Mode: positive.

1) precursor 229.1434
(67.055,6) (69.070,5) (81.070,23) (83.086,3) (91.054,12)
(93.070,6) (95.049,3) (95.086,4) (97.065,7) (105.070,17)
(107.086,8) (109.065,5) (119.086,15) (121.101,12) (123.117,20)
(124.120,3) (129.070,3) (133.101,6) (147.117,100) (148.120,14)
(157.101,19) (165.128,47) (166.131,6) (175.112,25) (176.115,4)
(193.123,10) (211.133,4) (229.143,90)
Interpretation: Composition C12H21O4+; not identified further. Observed at 174 s.
Peak assignments: m/z 67.055 C5H7+ | m/z 69.070 C5H9+ | m/z 81.070 C6H9+ | m/z 91.054 C7H7+ | m/z 93.070 C7H9+ | m/z 97.065 C6H9O+ | m/z 105.070 C8H9+ | m/z 107.086 C8H11+ | m/z 109.065 C7H9O+ | m/z 119.086 C9H11+ | m/z 121.101 C9H13+ | m/z 123.117 C9H15+ | m/z 133.101 C10H13+ loss of C2H8O4 | m/z 147.117 C11H15+ loss of CH6O4 | m/z 157.101 C12H13+ loss of H8O4 | m/z 165.128 C11H17O+ loss of CH2O2 + H2O | m/z 175.112 C12H15O+ loss of 3 H2O | m/z 193.123 C12H17O2+ loss of 2 H2O | m/z 211.133 C12H19O3+ loss of H2O | m/z 229.143 C12H21O4+ precursor

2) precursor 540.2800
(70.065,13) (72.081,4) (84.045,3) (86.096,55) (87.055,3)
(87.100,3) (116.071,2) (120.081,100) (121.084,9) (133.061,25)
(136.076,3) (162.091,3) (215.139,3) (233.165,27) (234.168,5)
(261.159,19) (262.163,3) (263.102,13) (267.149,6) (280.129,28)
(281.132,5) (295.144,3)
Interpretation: Composition C28H38N5O6+; not identified further. Class: Polypeptides. Observed at 164 s.
Peak assignments: m/z 70.065 C4H8N+ | m/z 72.081 C4H10N+ | m/z 86.096 C5H12N+ | m/z 120.081 C8H10N+ | m/z 133.061 C4H9N2O3+ | m/z 233.165 C14H21N2O+ | m/z 261.159 C15H21N2O2+ | m/z 263.102 C13H15N2O4+ | m/z 267.149 C17H19N2O+ | m/z 280.129 C13H18N3O4+

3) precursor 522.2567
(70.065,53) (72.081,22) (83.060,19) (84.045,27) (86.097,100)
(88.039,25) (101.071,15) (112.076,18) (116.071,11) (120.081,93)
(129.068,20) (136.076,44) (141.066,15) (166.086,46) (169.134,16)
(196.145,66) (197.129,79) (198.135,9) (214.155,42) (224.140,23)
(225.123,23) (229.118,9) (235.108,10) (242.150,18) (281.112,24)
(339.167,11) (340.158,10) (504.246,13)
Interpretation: C24H36N5O8+; most likely C24H35N5O8 as [M+H]+. No structure assigned. Class: Polypeptides. Observed at 156 s.
Structure candidates for C24H35N5O8 [M+H]+, most likely first: CC(C)CC(NC(=O)C(N)CCC(N)=O)C(=O)NC(CC(=O)O)C(=O)NC(Cc1ccccc1)C(=O)O (in silico) 0.15 | CCC(C)C(NC(=O)C(N)CCC(N)=O)C(=O)NC(CC(=O)O)C(=O)NC(Cc1ccccc1)C(=O)O (in silico) 0.05 | none of these 0.80
Peak assignments: m/z 70.065 C4H8N+ | m/z 72.081 C4H10N+ | m/z 83.060 C4H7N2+ | m/z 84.045 C4H6NO+ | m/z 86.097 C5H12N+ | m/z 88.039 C3H6NO2+ | m/z 101.071 C4H9N2O+ | m/z 112.076 C6H10NO+ | m/z 116.071 C5H10NO2+ | m/z 120.081 C8H10N+ | m/z 136.076 C8H10NO+ | m/z 141.066 C6H9N2O2+ | m/z 166.086 C9H12NO2+ | m/z 169.134 C9H17N2O+ | m/z 196.145 C10H18N3O+ | m/z 197.129 C10H17N2O2+ | m/z 214.155 C10H20N3O2+ | m/z 224.140 C11H18N3O2+ | m/z 225.123 C11H17N2O3+ | m/z 229.118 C10H17N2O4+ | m/z 235.108 C12H15N2O3+ | m/z 242.150 C11H20N3O3+ | m/z 281.112 C13H17N2O5+ | m/z 339.167 C15H23N4O5+ | m/z 504.246 C24H34N5O7+ loss of H2O

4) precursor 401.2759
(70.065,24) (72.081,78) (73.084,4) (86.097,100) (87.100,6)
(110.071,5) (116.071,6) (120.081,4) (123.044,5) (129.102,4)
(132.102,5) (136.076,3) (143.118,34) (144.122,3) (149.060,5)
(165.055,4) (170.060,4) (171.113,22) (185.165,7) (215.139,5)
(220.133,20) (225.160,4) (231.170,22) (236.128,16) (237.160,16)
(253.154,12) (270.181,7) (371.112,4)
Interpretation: C19H37N4O5+; most likely C19H36N4O5 as [M+H]+. No structure assigned. Class: Polypeptides. Observed at 161 s.
Peak assignments: m/z 70.065 C4H8N+ | m/z 72.081 C4H10N+ | m/z 86.097 C5H12N+ | m/z 110.071 C5H8N3+ | m/z 116.071 C5H10NO2+ | m/z 123.044 C7H7O2+ | m/z 132.102 C6H14NO2+ | m/z 143.118 C7H15N2O+ | m/z 149.060 C9H9O2+ | m/z 170.060 C11H8NO+ | m/z 171.113 C8H15N2O2+ | m/z 185.165 C10H21N2O+ | m/z 215.139 C10H19N2O3+ | m/z 220.133 C13H18NO2+ | m/z 231.170 C11H23N2O3+ | m/z 237.160 C13H21N2O2+ | m/z 253.154 C13H21N2O3+ | m/z 270.181 C13H24N3O3+

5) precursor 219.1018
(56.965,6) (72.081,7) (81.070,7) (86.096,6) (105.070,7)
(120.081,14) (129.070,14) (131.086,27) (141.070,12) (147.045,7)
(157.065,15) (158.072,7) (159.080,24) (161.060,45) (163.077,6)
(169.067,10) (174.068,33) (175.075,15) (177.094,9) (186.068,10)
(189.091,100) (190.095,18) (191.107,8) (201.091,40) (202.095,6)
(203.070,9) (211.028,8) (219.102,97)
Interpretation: Formula only (level 4): ion C13H15O3+; adduct uncertain. Observed at 159 s.
Peak assignments: m/z 81.070 C6H9+ | m/z 105.070 C8H9+ | m/z 129.070 C10H9+ loss of C3H6O3 | m/z 131.086 C10H11+ loss of C3H4O3 | m/z 141.070 C11H9+ loss of C2H6O3 | m/z 147.045 C9H7O2+ loss of C4H8O | m/z 157.065 C11H9O+ loss of C2H6O2 | m/z 159.080 C11H11O+ loss of C2H4O2 | m/z 161.060 C10H9O2+ loss of C3H6O | m/z 175.075 C11H11O2+ loss of C2H4O | m/z 189.091 C12H13O2+ loss of CH2O | m/z 191.107 C12H15O2+ loss of CO | m/z 201.091 C13H13O2+ loss of H2O | m/z 203.070 C12H11O3+ loss of CH4 | m/z 219.102 C13H15O3+ precursor

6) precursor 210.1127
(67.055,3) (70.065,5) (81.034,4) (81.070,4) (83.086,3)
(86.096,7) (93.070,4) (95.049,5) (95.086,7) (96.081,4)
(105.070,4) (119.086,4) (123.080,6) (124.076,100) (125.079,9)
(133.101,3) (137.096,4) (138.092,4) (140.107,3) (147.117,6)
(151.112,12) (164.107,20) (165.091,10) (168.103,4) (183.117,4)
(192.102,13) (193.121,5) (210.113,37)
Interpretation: Composition C11H16NO3+; not identified further. Observed at 161 s.
Peak assignments: m/z 70.065 C4H8N+ | m/z 81.034 C5H5O+ | m/z 81.070 C6H9+ | m/z 86.096 C5H12N+ | m/z 95.049 C6H7O+ | m/z 95.086 C7H11+ | m/z 105.070 C8H9+ | m/z 123.080 C8H11O+ loss of C3H5NO2 | m/z 124.076 C7H10NO+ loss of C4H6O2 | m/z 151.112 C10H15O+ loss of CHNO2 | m/z 164.107 C10H14NO+ loss of CH2O2 | m/z 165.091 C10H13O2+ loss of CH3NO | m/z 168.103 C9H14NO2+ loss of C2H2O | m/z 192.102 C11H14NO2+ loss of H2O | m/z 210.113 C11H16NO3+ precursor

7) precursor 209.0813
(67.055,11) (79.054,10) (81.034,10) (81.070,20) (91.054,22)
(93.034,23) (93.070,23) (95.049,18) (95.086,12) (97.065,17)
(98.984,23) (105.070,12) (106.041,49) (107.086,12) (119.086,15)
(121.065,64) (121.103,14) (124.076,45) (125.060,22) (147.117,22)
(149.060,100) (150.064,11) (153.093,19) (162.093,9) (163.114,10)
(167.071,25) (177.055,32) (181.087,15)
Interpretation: Composition C11H13O4+; not identified further. Observed at 171 s.
Peak assignments: m/z 67.055 C5H7+ | m/z 79.054 C6H7+ | m/z 81.034 C5H5O+ | m/z 81.070 C6H9+ | m/z 91.054 C7H7+ | m/z 93.034 C6H5O+ | m/z 93.070 C7H9+ | m/z 95.049 C6H7O+ | m/z 95.086 C7H11+ | m/z 97.065 C6H9O+ | m/z 105.070 C8H9+ | m/z 107.086 C8H11+ | m/z 119.086 C9H11+ loss of C2H2O4 | m/z 121.065 C8H9O+ loss of C3H4O3 | m/z 125.060 C7H9O2+ loss of C4H4O2 | m/z 149.060 C9H9O2+ loss of C2H4O2 | m/z 167.071 C9H11O3+ loss of C2H2O | m/z 177.055 C10H9O3+ loss of CH4O | m/z 181.087 C10H13O3+ loss of CO

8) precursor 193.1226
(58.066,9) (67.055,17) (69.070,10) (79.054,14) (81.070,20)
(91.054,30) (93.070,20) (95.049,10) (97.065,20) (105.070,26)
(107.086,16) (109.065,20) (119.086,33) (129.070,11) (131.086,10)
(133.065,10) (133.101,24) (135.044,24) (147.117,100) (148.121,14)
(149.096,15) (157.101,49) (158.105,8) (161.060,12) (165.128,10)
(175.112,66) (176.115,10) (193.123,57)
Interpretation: Composition C12H17O2+; not identified further. May be an in-source fragment. Observed at 174 s.
Peak assignments: m/z 67.055 C5H7+ | m/z 69.070 C5H9+ | m/z 79.054 C6H7+ | m/z 81.070 C6H9+ | m/z 91.054 C7H7+ | m/z 93.070 C7H9+ | m/z 95.049 C6H7O+ loss of C6H10O | m/z 97.065 C6H9O+ loss of C6H8O | m/z 105.070 C8H9+ loss of C4H8O2 | m/z 107.086 C8H11+ loss of C4H6O2 | m/z 109.065 C7H9O+ loss of C5H8O | m/z 119.086 C9H11+ loss of C3H6O2 | m/z 129.070 C10H9+ loss of C2H8O2 | m/z 131.086 C10H11+ loss of C2H6O2 | m/z 133.065 C9H9O+ loss of C3H8O | m/z 133.101 C10H13+ loss of C2H4O2 | m/z 135.044 C8H7O2+ loss of C4H10 | m/z 147.117 C11H15+ loss of CH2O2 | m/z 149.096 C10H13O+ loss of C2H4O | m/z 157.101 C12H13+ loss of 2 H2O | m/z 165.128 C11H17O+ loss of CO | m/z 175.112 C12H15O+ loss of H2O | m/z 193.123 C12H17O2+ precursor

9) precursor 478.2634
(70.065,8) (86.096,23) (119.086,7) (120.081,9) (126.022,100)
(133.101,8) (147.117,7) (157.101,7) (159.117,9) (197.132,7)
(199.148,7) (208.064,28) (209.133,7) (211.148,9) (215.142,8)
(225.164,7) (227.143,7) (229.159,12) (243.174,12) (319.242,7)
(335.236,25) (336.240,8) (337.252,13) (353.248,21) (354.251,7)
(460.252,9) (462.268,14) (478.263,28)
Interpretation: Composition C26H40NO5S+; not identified further. Class: Steroids and steroid derivatives. Observed at 173 s.
Peak assignments: m/z 70.065 C4H8N+ | m/z 86.096 C5H12N+ | m/z 119.086 C9H11+ | m/z 120.081 C8H10N+ | m/z 126.022 C2H8NO3S+ | m/z 133.101 C10H13+ | m/z 147.117 C11H15+ | m/z 157.101 C12H13+ | m/z 159.117 C12H15+ | m/z 197.132 C15H17+ | m/z 199.148 C15H19+ | m/z 208.064 C7H14NO4S+ | m/z 209.133 C16H17+ | m/z 211.148 C16H19+ | m/z 215.142 C15H19O+ | m/z 225.164 C17H21+ | m/z 227.143 C16H19O+ | m/z 229.159 C16H21O+ | m/z 243.174 C17H23O+ | m/z 319.242 C24H31+ | m/z 335.236 C24H31O+ | m/z 337.252 C24H33O+ | m/z 353.248 C24H33O2+ | m/z 460.252 C26H38NO4S+ loss of H2O | m/z 478.263 C26H40NO5S+ precursor

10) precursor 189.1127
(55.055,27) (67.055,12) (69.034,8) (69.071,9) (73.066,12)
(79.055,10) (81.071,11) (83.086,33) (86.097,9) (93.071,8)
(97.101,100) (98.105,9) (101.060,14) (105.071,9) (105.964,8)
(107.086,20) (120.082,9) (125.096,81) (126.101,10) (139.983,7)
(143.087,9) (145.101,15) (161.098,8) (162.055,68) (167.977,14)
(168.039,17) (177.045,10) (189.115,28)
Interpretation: C9H17O4+; most likely C9H16O4 as [M+H]+. No structure assigned. Class: Fatty Acyls. Observed at 169 s.
Structure candidates for C9H16O4 [M+H]+, most likely first: Azelaic acid, O=C(O)CCCCCCCC(=O)O 0.47 | 3-ethylheptanedioic acid, CCC(CCCC(=O)O)CC(=O)O 0.03 | 3,4-dimethylheptanedioic acid, CC(CCC(=O)O)C(C)CC(=O)O 0.03 | none of these 0.47
Peak assignments: m/z 55.055 C4H7+ | m/z 67.055 C5H7+ | m/z 69.034 C4H5O+ | m/z 69.071 C5H9+ | m/z 73.066 C4H9O+ | m/z 79.055 C6H7+ | m/z 81.071 C6H9+ | m/z 83.086 C6H11+ | m/z 93.071 C7H9+ loss of C2H8O4 | m/z 97.101 C7H13+ loss of C2H4O4 | m/z 101.060 C5H9O2+ loss of C4H8O2 | m/z 105.071 C8H9+ loss of CH8O4 | m/z 107.086 C8H11+ loss of CH6O4 | m/z 125.096 C8H13O+ loss of CH2O2 + H2O

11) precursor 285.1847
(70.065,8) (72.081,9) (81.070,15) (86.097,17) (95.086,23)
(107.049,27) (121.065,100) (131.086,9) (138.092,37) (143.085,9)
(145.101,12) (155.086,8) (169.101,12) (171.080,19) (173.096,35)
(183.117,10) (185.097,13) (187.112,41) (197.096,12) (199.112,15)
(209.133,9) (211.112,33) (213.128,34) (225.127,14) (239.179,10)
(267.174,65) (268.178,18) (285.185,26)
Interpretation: Level 4: C19H25O2+. Observed at 170 s.
Peak assignments: m/z 81.070 C6H9+ | m/z 95.086 C7H11+ | m/z 107.049 C7H7O+ | m/z 121.065 C8H9O+ | m/z 131.086 C10H11+ | m/z 143.085 C11H11+ | m/z 145.101 C11H13+ | m/z 155.086 C12H11+ | m/z 169.101 C13H13+ | m/z 171.080 C12H11O+ | m/z 173.096 C12H13O+ | m/z 183.117 C14H15+ | m/z 185.097 C13H13O+ | m/z 187.112 C13H15O+ loss of C6H10O | m/z 197.096 C14H13O+ loss of C5H12O | m/z 199.112 C14H15O+ loss of C5H10O | m/z 209.133 C16H17+ loss of C3H8O2 | m/z 211.112 C15H15O+ loss of C4H10O | m/z 213.128 C15H17O+ loss of C4H8O | m/z 225.127 C16H17O+ loss of C3H8O | m/z 239.179 C18H23+ loss of CH2O2 | m/z 267.174 C19H23O+ loss of H2O | m/z 285.185 C19H25O2+ precursor

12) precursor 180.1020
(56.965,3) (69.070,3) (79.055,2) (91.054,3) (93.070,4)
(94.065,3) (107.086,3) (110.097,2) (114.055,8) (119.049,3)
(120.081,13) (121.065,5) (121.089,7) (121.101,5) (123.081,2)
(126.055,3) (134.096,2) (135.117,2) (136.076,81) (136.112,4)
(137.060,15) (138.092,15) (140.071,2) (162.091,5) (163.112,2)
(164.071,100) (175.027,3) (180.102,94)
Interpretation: Composition C10H14NO2+; not identified further. Observed at 170 s.
Peak assignments: m/z 93.070 C7H9+ loss of C3H5NO2 | m/z 114.055 C5H8NO2+ loss of C5H6 | m/z 120.081 C8H10N+ loss of C2H4O2 | m/z 121.065 C8H9O+ loss of C2H5NO | m/z 121.101 C9H13+ loss of CHNO2 | m/z 136.076 C8H10NO+ loss of C2H4O | m/z 136.112 C9H14N+ loss of CO2 | m/z 137.060 C8H9O2+ loss of C2H5N | m/z 138.092 C8H12NO+ loss of C2H2O | m/z 162.091 C10H12NO+ loss of H2O | m/z 164.071 C9H10NO2+ loss of CH4 | m/z 180.102 C10H14NO2+ precursor

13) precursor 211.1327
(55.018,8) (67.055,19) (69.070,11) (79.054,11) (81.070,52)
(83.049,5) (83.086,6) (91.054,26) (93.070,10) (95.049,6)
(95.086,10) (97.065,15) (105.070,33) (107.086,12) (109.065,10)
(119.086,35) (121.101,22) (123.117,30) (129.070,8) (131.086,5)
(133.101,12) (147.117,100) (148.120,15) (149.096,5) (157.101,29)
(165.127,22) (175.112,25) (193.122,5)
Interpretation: Composition C12H19O3+; not identified further. May be an in-source fragment. Observed at 173 s.
Peak assignments: m/z 55.018 C3H3O+ | m/z 67.055 C5H7+ | m/z 69.070 C5H9+ | m/z 79.054 C6H7+ | m/z 81.070 C6H9+ | m/z 83.049 C5H7O+ | m/z 83.086 C6H11+ | m/z 91.054 C7H7+ | m/z 93.070 C7H9+ | m/z 95.049 C6H7O+ | m/z 95.086 C7H11+ | m/z 97.065 C6H9O+ | m/z 105.070 C8H9+ | m/z 107.086 C8H11+ | m/z 109.065 C7H9O+ | m/z 119.086 C9H11+ loss of C3H8O3 | m/z 121.101 C9H13+ loss of C3H6O3 | m/z 123.117 C9H15+ loss of C3H4O3 | m/z 129.070 C10H9+ loss of C2H10O3 | m/z 131.086 C10H11+ loss of C2H8O3 | m/z 133.101 C10H13+ loss of C2H6O3 | m/z 147.117 C11H15+ loss of CH2O2 + H2O | m/z 149.096 C10H13O+ loss of C2H6O2 | m/z 157.101 C12H13+ loss of 3 H2O | m/z 165.127 C11H17O+ loss of CH2O2 | m/z 175.112 C12H15O+ loss of 2 H2O | m/z 193.122 C12H17O2+ loss of H2O

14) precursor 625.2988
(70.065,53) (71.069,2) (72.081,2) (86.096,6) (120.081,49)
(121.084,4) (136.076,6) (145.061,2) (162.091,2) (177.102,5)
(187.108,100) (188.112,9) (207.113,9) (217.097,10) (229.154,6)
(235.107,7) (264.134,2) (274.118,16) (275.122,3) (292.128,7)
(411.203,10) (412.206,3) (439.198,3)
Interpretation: C31H41N6O8+; most likely C31H40N6O8 as [M+H]+. No structure assigned. Class: Polypeptides. Observed at 158 s.
Structure candidates for C31H40N6O8 [M+H]+, most likely first: CC(NC(=O)C1CCCN1C(=O)C(Cc1ccccc1)NC(=O)CNC(=O)C(CO)NC(=O)C(N)Cc1ccccc1)C(=O)O (in silico) 0.21 | none of these 0.79
Peak assignments: m/z 70.065 C4H8N+ | m/z 86.096 C5H12N+ | m/z 120.081 C8H10N+ | m/z 136.076 C8H10NO+ | m/z 177.102 C10H13N2O+ | m/z 187.108 C8H15N2O3+ | m/z 207.113 C11H15N2O2+ | m/z 217.097 C12H13N2O2+ | m/z 229.154 C11H21N2O3+ | m/z 235.107 C12H15N2O3+ | m/z 274.118 C14H16N3O3+ | m/z 292.128 C14H18N3O4+

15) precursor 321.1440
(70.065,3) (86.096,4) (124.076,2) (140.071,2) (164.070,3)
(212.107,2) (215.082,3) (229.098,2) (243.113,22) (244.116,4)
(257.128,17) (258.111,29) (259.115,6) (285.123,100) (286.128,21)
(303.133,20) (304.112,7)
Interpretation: C16H21N2O5+; most likely C16H20N2O5 as [M+H]+. No structure assigned. Observed at 165 s.
Peak assignments: m/z 243.113 C14H15N2O2+ loss of C2H6O3 | m/z 257.128 C15H17N2O2+ loss of CH2O2 + H2O | m/z 258.111 C15H16NO3+ loss of CH5NO2 | m/z 285.123 C16H17N2O3+ loss of 2 H2O | m/z 303.133 C16H19N2O4+ loss of H2O

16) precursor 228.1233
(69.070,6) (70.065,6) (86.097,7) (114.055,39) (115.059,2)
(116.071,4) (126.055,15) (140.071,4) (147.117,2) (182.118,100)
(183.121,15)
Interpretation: C11H18NO4+; most likely C11H17NO4 as [M+H]+. No structure assigned. Class: Carboxylic acids and derivatives. Observed at 168 s.
Structure candidates for C11H17NO4 [M+H]+, most likely first: 2-(2,6-dioxopiperidin-1-yl)-4-methylpentanoic acid, CC(C)CC(C(=O)O)N1C(=O)CCCC1=O 0.14 | 2-(2,6-dioxopiperidin-1-yl)-3-methylpentanoic acid, CCC(C)C(C(=O)O)N1C(=O)CCCC1=O 0.14 | 2-(2,6-dioxopiperidin-1-yl)hexanoic acid, CCCCC(C(=O)O)N1C(=O)CCCC1=O 0.08 | none of these 0.64
Peak assignments: m/z 69.070 C5H9+ | m/z 70.065 C4H8N+ | m/z 86.097 C5H12N+ | m/z 114.055 C5H8NO2+ | m/z 116.071 C5H10NO2+ | m/z 126.055 C6H8NO2+ | m/z 182.118 C10H16NO2+ loss of CH2O2

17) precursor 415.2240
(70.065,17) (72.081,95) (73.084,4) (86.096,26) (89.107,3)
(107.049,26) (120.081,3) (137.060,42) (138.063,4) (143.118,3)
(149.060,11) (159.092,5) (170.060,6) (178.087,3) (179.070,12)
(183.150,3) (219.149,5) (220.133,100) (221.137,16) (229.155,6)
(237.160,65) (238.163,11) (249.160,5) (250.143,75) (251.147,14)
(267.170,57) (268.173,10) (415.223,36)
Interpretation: C23H31N2O5+; most likely C23H30N2O5 as [M+H]+. No structure assigned. Class: Phenols. Observed at 171 s.
Structure candidates for C23H30N2O5 [M+H]+, most likely first: COc1cc(CCC(=O)NCCCCNC(=O)CCc2ccc(O)cc2)ccc1O (in silico) 0.21 | none of these 0.79
Peak assignments: m/z 70.065 C4H8N+ | m/z 72.081 C4H10N+ | m/z 86.096 C5H12N+ | m/z 107.049 C7H7O+ | m/z 137.060 C8H9O2+ | m/z 149.060 C9H9O2+ | m/z 159.092 C10H11N2+ | m/z 170.060 C11H8NO+ | m/z 179.070 C10H11O3+ | m/z 219.149 C13H19N2O+ | m/z 220.133 C13H18NO2+ | m/z 229.155 C11H21N2O3+ | m/z 237.160 C13H21N2O2+ | m/z 249.160 C14H21N2O2+ | m/z 250.143 C14H20NO3+ | m/z 267.170 C14H23N2O3+ | m/z 415.223 C23H31N2O5+ precursor

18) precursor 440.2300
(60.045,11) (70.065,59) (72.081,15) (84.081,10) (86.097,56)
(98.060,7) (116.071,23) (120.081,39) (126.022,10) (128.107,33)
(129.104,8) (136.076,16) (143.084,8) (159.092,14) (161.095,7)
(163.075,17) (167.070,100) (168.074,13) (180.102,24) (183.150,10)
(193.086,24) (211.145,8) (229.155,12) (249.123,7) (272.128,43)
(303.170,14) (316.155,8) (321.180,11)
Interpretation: Composition C22H34NO8+; not identified further. Observed at 167 s.
Peak assignments: m/z 163.075 C10H11O2+ | m/z 167.070 C9H11O3+ | m/z 180.102 C10H14NO2+ | m/z 193.086 C11H13O3+

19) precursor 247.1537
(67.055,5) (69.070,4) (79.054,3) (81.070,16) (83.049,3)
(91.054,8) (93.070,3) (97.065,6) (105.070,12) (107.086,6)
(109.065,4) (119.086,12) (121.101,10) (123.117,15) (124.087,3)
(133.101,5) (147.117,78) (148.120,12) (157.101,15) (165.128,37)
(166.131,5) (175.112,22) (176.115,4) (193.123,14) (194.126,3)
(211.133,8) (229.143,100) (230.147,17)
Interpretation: C12H23O5+; most likely C12H22O5 as [M+H]+. No structure assigned. Observed at 175 s.
Structure candidates for C12H22O5 [M+H]+, most likely first: 3-hydroxydodecanedioic acid, O=C(O)CCCCCCCCC(O)CC(=O)O 0.43 | 6-hydroxydodecanedioic acid, O=C(O)CCCCCC(O)CCCCC(=O)O 0.08 | 5-hydroxydodecanedioic acid, O=C(O)CCCCCCC(O)CCCC(=O)O 0.05 | none of these 0.44
Peak assignments: m/z 67.055 C5H7+ | m/z 81.070 C6H9+ | m/z 91.054 C7H7+ | m/z 97.065 C6H9O+ | m/z 105.070 C8H9+ | m/z 107.086 C8H11+ | m/z 119.086 C9H11+ | m/z 121.101 C9H13+ | m/z 123.117 C9H15+ | m/z 133.101 C10H13+ | m/z 147.117 C11H15+ | m/z 157.101 C12H13+ loss of H10O5 | m/z 165.128 C11H17O+ loss of CH6O4 | m/z 175.112 C12H15O+ loss of H8O4 | m/z 193.123 C12H17O2+ loss of 3 H2O | m/z 211.133 C12H19O3+ loss of 2 H2O | m/z 229.143 C12H21O4+ loss of H2O

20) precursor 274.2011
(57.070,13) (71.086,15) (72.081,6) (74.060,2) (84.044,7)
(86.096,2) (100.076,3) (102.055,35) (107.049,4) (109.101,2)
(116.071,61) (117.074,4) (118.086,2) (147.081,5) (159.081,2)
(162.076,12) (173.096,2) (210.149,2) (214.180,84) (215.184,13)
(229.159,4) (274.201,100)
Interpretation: C14H28NO4+; most likely C14H27NO4 as [M+H]+. No structure assigned. Class: Carboxylic acids and derivatives. Observed at 165 s.
Peak assignments: m/z 57.070 C4H9+ | m/z 71.086 C5H11+ | m/z 72.081 C4H10N+ | m/z 84.044 C4H6NO+ | m/z 102.055 C4H8NO2+ | m/z 107.049 C7H7O+ | m/z 116.071 C5H10NO2+ | m/z 147.081 C10H11O+ | m/z 162.076 C6H12NO4+ | m/z 214.180 C12H24NO2+ loss of C2H4O2 | m/z 274.201 C14H28NO4+ precursor

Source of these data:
Species: Mus musculus
MS platform: Q Exactive
Preparation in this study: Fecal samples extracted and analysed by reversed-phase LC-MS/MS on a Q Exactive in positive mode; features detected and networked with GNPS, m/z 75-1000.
Material: feces
Medium: high-fat diet
Method: RPLC positive mode Q Exactive
Time: age 14.5 weeks
Genotype: Ldlr knockout
Treatment: intermittent hypoxia and hypercapnia
Health: obstructive sleep apnea model
Study: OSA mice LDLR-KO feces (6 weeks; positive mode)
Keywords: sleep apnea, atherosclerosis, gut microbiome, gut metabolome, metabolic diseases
